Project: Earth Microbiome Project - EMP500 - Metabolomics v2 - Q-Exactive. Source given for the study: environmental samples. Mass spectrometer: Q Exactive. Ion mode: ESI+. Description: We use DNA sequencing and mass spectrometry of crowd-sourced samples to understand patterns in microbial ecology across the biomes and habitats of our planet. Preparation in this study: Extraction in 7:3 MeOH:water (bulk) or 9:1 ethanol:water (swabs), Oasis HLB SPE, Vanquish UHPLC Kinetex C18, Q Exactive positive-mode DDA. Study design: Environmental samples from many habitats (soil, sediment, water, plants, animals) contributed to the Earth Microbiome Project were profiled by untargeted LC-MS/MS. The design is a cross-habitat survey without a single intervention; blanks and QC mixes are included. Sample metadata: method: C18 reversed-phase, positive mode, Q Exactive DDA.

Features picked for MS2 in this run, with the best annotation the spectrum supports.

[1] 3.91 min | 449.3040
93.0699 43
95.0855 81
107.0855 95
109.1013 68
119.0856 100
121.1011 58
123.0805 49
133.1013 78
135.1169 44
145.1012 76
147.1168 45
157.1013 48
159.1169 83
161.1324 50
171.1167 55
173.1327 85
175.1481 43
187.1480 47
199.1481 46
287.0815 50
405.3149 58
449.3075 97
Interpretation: The ion is best explained as C30H41O3+.
Peaks: m/z 449.3075 precursor; m/z 405.3149 C29H41O+ (loss of CO2); m/z 199.1481 C15H19+; m/z 187.1480 C14H19+; m/z 175.1481 C13H19+; m/z 173.1327 C13H17+; m/z 171.1167 C13H15+; m/z 157.1013 C12H13+; m/z 123.0805 C8H11O+; m/z 119.0856 C9H11+; m/z 109.1013 C8H13+; m/z 107.0855 C8H11+; m/z 95.0855 C7H11+; m/z 93.0699 C7H9+

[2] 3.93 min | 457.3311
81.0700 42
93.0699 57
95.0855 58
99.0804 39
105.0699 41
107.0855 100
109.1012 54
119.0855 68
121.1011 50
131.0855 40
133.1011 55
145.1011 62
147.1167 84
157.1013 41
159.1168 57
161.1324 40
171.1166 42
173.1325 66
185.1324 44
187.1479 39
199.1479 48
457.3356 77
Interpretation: Unknown.

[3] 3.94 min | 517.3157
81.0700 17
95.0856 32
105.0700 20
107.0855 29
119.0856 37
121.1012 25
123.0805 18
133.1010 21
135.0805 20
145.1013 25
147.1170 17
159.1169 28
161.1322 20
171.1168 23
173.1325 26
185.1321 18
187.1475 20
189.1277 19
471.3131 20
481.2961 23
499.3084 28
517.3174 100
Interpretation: Composition C30H45O7+; not identified further.
Peaks: m/z 517.3174 precursor; m/z 481.2961 C30H41O5+ (loss of 2 H2O); m/z 189.1277 C13H17O+; m/z 187.1475 C14H19+; m/z 185.1321 C14H17+; m/z 173.1325 C13H17+; m/z 171.1168 C13H15+; m/z 135.0805 C9H11O+; m/z 123.0805 C8H11O+; m/z 119.0856 C9H11+; m/z 107.0855 C8H11+; m/z 105.0700 C8H9+; m/z 95.0856 C7H11+; m/z 81.0700 C6H9+

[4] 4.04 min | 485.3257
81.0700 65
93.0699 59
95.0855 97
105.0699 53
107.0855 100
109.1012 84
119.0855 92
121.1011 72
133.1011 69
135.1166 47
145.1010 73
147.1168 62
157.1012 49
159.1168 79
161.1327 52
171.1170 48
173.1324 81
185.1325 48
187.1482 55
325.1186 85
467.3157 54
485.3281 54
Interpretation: Composition C30H45O5+; not identified further. Likely class: Prenol lipids.
Peaks: m/z 485.3281 precursor; m/z 467.3157 C30H43O4+ (loss of H2O); m/z 187.1482 C14H19+; m/z 185.1325 C14H17+; m/z 173.1324 C13H17+; m/z 171.1170 C13H15+; m/z 157.1012 C12H13+; m/z 119.0855 C9H11+; m/z 109.1012 C8H13+; m/z 107.0855 C8H11+; m/z 105.0699 C8H9+; m/z 95.0855 C7H11+; m/z 93.0699 C7H9+; m/z 81.0700 C6H9+

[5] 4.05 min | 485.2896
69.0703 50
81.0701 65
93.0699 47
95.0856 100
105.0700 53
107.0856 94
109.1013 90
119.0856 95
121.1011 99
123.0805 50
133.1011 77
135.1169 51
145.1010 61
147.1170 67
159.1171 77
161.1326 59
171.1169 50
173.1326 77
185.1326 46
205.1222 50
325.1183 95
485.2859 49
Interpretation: Composition C29H41O6+; not identified further.
Peaks: m/z 485.2859 precursor; m/z 205.1222 C13H17O2+; m/z 185.1326 C14H17+; m/z 173.1326 C13H17+; m/z 171.1169 C13H15+; m/z 123.0805 C8H11O+; m/z 119.0856 C9H11+; m/z 109.1013 C8H13+; m/z 107.0856 C8H11+; m/z 105.0700 C8H9+; m/z 95.0856 C7H11+; m/z 93.0699 C7H9+; m/z 81.0701 C6H9+; m/z 69.0703 C5H9+

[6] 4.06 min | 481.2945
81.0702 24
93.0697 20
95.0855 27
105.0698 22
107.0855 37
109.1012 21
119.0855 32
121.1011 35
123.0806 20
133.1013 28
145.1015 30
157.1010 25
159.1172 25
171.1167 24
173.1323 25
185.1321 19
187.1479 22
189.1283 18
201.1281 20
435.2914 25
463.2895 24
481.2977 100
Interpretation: No annotation.

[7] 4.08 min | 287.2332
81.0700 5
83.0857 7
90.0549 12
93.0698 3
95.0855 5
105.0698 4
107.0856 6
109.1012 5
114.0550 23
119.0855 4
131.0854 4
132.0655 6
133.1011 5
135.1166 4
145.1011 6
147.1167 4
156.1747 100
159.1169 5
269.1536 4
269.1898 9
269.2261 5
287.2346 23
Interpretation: Likely formula C15H30N2O3 ([M+H]+, ion C15H31N2O3+). Likely class: Carboxylic acids and derivatives.
Peaks: m/z 287.2346 precursor; m/z 156.1747 C10H22N+; m/z 132.0655 C5H10NO3+; m/z 114.0550 C5H8NO2+; m/z 109.1012 C8H13+; m/z 107.0856 C8H11+; m/z 95.0855 C7H11+; m/z 90.0549 C3H8NO2+; m/z 83.0857 C6H11+; m/z 81.0700 C6H9+

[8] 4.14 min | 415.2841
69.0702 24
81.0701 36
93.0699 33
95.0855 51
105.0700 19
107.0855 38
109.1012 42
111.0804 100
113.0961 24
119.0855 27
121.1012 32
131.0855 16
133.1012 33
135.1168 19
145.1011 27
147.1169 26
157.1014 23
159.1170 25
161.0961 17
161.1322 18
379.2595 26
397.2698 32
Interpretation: Composition C26H39O4+; not identified further.
Peaks: m/z 161.0961 C11H13O+; m/z 157.1014 C12H13+; m/z 119.0855 C9H11+; m/z 113.0961 C7H13O+; m/z 111.0804 C7H11O+; m/z 109.1012 C8H13+; m/z 107.0855 C8H11+; m/z 105.0700 C8H9+; m/z 95.0855 C7H11+; m/z 93.0699 C7H9+; m/z 81.0701 C6H9+; m/z 69.0702 C5H9+

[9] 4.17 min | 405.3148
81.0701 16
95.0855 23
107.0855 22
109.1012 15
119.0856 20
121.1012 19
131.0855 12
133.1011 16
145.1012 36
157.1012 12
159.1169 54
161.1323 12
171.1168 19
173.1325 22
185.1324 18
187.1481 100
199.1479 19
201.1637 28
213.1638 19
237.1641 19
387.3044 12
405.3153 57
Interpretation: Composition C29H41O+; not identified further.
Peaks: m/z 405.3153 precursor; m/z 387.3044 C29H39+ (loss of H2O); m/z 237.1641 C18H21+; m/z 213.1638 C16H21+; m/z 201.1637 C15H21+; m/z 199.1479 C15H19+; m/z 187.1481 C14H19+; m/z 185.1324 C14H17+; m/z 173.1325 C13H17+; m/z 171.1168 C13H15+; m/z 157.1012 C12H13+; m/z 119.0856 C9H11+; m/z 109.1012 C8H13+; m/z 107.0855 C8H11+; m/z 95.0855 C7H11+; m/z 81.0701 C6H9+

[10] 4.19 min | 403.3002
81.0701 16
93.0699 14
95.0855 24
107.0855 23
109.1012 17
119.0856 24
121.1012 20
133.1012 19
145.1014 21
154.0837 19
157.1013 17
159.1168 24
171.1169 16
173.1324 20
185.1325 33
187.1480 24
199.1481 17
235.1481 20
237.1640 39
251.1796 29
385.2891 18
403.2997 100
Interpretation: Tentative composition C29H39O+. This ion alone may not settle the call.
Peaks: m/z 403.2997 precursor; m/z 385.2891 C29H37+ (loss of H2O); m/z 251.1796 C19H23+; m/z 237.1640 C18H21+; m/z 235.1481 C18H19+; m/z 199.1481 C15H19+; m/z 187.1480 C14H19+; m/z 185.1325 C14H17+; m/z 173.1324 C13H17+; m/z 171.1169 C13H15+; m/z 157.1013 C12H13+; m/z 119.0856 C9H11+; m/z 109.1012 C8H13+; m/z 107.0855 C8H11+; m/z 95.0855 C7H11+; m/z 93.0699 C7H9+; m/z 81.0701 C6H9+

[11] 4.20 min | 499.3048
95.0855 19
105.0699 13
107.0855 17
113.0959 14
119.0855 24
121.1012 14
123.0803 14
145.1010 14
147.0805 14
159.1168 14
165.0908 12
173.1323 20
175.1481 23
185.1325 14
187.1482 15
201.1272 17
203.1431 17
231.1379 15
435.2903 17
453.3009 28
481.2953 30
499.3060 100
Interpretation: Composition C30H43O6+; not identified further.
Peaks: m/z 499.3060 precursor; m/z 481.2953 C30H41O5+ (loss of H2O); m/z 453.3009 C29H41O4+ (loss of CH2O2); m/z 435.2903 C29H39O3+ (loss of CH2O2 + H2O); m/z 231.1379 C15H19O2+; m/z 203.1431 C14H19O+; m/z 201.1272 C14H17O+; m/z 187.1482 C14H19+; m/z 185.1325 C14H17+; m/z 175.1481 C13H19+; m/z 173.1323 C13H17+; m/z 165.0908 C10H13O2+; m/z 147.0805 C10H11O+; m/z 123.0803 C8H11O+; m/z 119.0855 C9H11+; m/z 113.0959 C7H13O+; m/z 107.0855 C8H11+; m/z 105.0699 C8H9+; m/z 95.0855 C7H11+

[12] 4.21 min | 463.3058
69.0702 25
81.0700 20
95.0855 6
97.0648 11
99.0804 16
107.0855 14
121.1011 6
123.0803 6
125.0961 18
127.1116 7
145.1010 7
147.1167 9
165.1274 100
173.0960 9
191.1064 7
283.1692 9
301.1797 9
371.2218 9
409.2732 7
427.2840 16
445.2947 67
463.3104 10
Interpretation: Composition C27H43O6+; not identified further. Likely class: Steroids and steroid derivatives.
Peaks: m/z 463.3104 precursor; m/z 445.2947 C27H41O5+ (loss of H2O); m/z 427.2840 C27H39O4+ (loss of 2 H2O); m/z 409.2732 C27H37O3+ (loss of 3 H2O); m/z 301.1797 C19H25O3+; m/z 191.1064 C12H15O2+; m/z 173.0960 C12H13O+; m/z 165.1274 C11H17O+; m/z 127.1116 C8H15O+; m/z 125.0961 C8H13O+; m/z 123.0803 C8H11O+; m/z 107.0855 C8H11+; m/z 99.0804 C6H11O+; m/z 97.0648 C6H9O+; m/z 95.0855 C7H11+; m/z 81.0700 C6H9+; m/z 69.0702 C5H9+

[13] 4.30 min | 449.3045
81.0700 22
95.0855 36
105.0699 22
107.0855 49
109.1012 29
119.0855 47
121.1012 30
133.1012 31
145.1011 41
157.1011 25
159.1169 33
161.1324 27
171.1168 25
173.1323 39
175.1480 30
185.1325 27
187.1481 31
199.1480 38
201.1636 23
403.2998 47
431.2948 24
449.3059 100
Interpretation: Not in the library, but it fragments like Dysolenticin B (CC(C)=CC1C=C(C2CCC3(C)C4=CCC5C(C)(C)C(=O)CCC5(C)C4CCC23C)C(=O)O1) offset by -2.0157 = -H2. Formula C30H40O3, [M+H]+. The scaffold is a hypothesis.
Peaks: m/z 449.3059 precursor; m/z 431.2948 C30H39O2+ (loss of H2O); m/z 403.2998 C29H39O+ (loss of CH2O2); m/z 201.1636 C15H21+; m/z 199.1480 C15H19+; m/z 187.1481 C14H19+; m/z 185.1325 C14H17+; m/z 175.1480 C13H19+; m/z 173.1323 C13H17+; m/z 171.1168 C13H15+; m/z 157.1011 C12H13+; m/z 119.0855 C9H11+; m/z 107.0855 C8H11+; m/z 105.0699 C8H9+

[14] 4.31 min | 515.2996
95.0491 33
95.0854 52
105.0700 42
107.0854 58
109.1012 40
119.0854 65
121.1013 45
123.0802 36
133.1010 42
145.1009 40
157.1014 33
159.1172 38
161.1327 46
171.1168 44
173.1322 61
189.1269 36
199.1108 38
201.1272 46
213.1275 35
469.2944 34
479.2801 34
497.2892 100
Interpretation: Composition C30H43O7+; not identified further.
Peaks: m/z 497.2892 C30H41O6+ (loss of H2O); m/z 479.2801 C30H39O5+ (loss of 2 H2O); m/z 469.2944 C29H41O5+ (loss of CH2O2); m/z 213.1275 C15H17O+; m/z 201.1272 C14H17O+; m/z 199.1108 C14H15O+; m/z 189.1269 C13H17O+; m/z 173.1322 C13H17+; m/z 171.1168 C13H15+; m/z 157.1014 C12H13+; m/z 123.0802 C8H11O+; m/z 119.0854 C9H11+; m/z 109.1012 C8H13+; m/z 107.0854 C8H11+; m/z 105.0700 C8H9+; m/z 95.0854 C7H11+; m/z 95.0491 C6H7O+

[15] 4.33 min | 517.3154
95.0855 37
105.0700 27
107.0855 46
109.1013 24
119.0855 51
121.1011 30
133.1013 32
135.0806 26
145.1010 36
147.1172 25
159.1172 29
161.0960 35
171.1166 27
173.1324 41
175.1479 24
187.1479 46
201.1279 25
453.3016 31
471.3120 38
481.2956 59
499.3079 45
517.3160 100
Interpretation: Tentative composition C30H45O7+.
Peaks: m/z 517.3160 precursor; m/z 481.2956 C30H41O5+ (loss of 2 H2O); m/z 471.3120 C29H43O5+ (loss of CH2O2); m/z 201.1279 C14H17O+; m/z 187.1479 C14H19+; m/z 175.1479 C13H19+; m/z 173.1324 C13H17+; m/z 171.1166 C13H15+; m/z 161.0960 C11H13O+; m/z 135.0806 C9H11O+; m/z 119.0855 C9H11+; m/z 109.1013 C8H13+; m/z 107.0855 C8H11+; m/z 105.0700 C8H9+; m/z 95.0855 C7H11+

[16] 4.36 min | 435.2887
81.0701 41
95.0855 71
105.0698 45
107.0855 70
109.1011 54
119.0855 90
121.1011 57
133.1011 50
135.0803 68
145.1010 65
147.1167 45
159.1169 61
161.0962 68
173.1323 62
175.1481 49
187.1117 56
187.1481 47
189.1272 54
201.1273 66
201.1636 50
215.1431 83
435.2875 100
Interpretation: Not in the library, but it fragments like FA 20:5 ethyl ester offset by +104.0262 = +C7H4O. That gives C29H38O3 ([M+H]+). The formula is firmer than the structure.
Peaks: m/z 435.2875 precursor; m/z 215.1431 C15H19O+; m/z 201.1636 C15H21+; m/z 201.1273 C14H17O+; m/z 189.1272 C13H17O+; m/z 187.1481 C14H19+; m/z 175.1481 C13H19+; m/z 173.1323 C13H17+; m/z 161.0962 C11H13O+; m/z 135.0803 C9H11O+; m/z 119.0855 C9H11+; m/z 109.1011 C8H13+; m/z 107.0855 C8H11+; m/z 105.0698 C8H9+; m/z 95.0855 C7H11+; m/z 81.0701 C6H9+

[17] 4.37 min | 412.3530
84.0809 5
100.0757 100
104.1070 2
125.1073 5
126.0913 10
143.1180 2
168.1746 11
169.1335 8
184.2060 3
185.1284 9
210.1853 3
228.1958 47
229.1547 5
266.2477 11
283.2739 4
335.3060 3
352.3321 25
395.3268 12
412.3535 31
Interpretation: Likely formula C23H45N3O3 ([M+H]+, ion C23H46N3O3+).
Peaks: m/z 412.3535 precursor; m/z 395.3268 C23H43N2O3+ (loss of NH3); m/z 352.3321 C21H42N3O+ (loss of C2H4O2); m/z 283.2739 C17H35N2O+; m/z 266.2477 C17H32NO+; m/z 229.1547 C11H21N2O3+; m/z 228.1958 C13H26NO2+; m/z 185.1284 C9H17N2O2+; m/z 169.1335 C9H17N2O+; m/z 168.1746 C11H22N+; m/z 126.0913 C7H12NO+; m/z 125.1073 C7H13N2+; m/z 100.0757 C5H10NO+; m/z 84.0809 C5H10N+

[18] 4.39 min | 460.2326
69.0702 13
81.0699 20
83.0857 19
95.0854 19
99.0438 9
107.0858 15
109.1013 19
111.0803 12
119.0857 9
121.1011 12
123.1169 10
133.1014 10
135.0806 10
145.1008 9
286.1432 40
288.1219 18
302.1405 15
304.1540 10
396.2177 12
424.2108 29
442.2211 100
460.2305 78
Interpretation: Composition C25H34NO7+; not identified further.
Peaks: m/z 460.2305 precursor; m/z 442.2211 C25H32NO6+ (loss of H2O); m/z 424.2108 C25H30NO5+ (loss of 2 H2O); m/z 396.2177 C24H30NO4+ (loss of CH2O2 + H2O); m/z 304.1540 C17H22NO4+; m/z 286.1432 C17H20NO3+; m/z 135.0806 C9H11O+; m/z 119.0857 C9H11+; m/z 111.0803 C7H11O+; m/z 109.1013 C8H13+; m/z 107.0858 C8H11+; m/z 99.0438 C5H7O2+; m/z 95.0854 C7H11+; m/z 83.0857 C6H11+; m/z 81.0699 C6H9+; m/z 69.0702 C5H9+

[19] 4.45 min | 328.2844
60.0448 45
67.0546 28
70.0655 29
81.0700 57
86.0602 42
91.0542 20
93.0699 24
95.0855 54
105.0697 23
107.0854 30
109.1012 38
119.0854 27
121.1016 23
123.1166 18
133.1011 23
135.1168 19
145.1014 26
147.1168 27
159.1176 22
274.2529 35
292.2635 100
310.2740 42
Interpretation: Likely formula C19H37NO3 ([M+H]+, ion C19H38NO3+).
Peaks: m/z 310.2740 C19H36NO2+ (loss of H2O); m/z 292.2635 C19H34NO+ (loss of 2 H2O); m/z 274.2529 C19H32N+ (loss of 3 H2O); m/z 119.0854 C9H11+; m/z 109.1012 C8H13+; m/z 107.0854 C8H11+; m/z 105.0697 C8H9+; m/z 95.0855 C7H11+; m/z 93.0699 C7H9+; m/z 91.0542 C7H7+; m/z 86.0602 C4H8NO+; m/z 81.0700 C6H9+; m/z 70.0655 C4H8N+; m/z 67.0546 C5H7+; m/z 60.0448 C2H6NO+

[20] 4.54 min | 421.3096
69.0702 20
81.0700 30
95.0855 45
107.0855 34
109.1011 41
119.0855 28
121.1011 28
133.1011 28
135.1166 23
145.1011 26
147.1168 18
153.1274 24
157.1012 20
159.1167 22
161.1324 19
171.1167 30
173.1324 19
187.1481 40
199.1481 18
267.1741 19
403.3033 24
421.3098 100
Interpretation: Composition C29H41O2+; not identified further.
Peaks: m/z 421.3098 precursor; m/z 267.1741 C19H23O+; m/z 199.1481 C15H19+; m/z 187.1481 C14H19+; m/z 173.1324 C13H17+; m/z 171.1167 C13H15+; m/z 157.1012 C12H13+; m/z 153.1274 C10H17O+; m/z 119.0855 C9H11+; m/z 109.1011 C8H13+; m/z 107.0855 C8H11+; m/z 95.0855 C7H11+; m/z 81.0700 C6H9+; m/z 69.0702 C5H9+
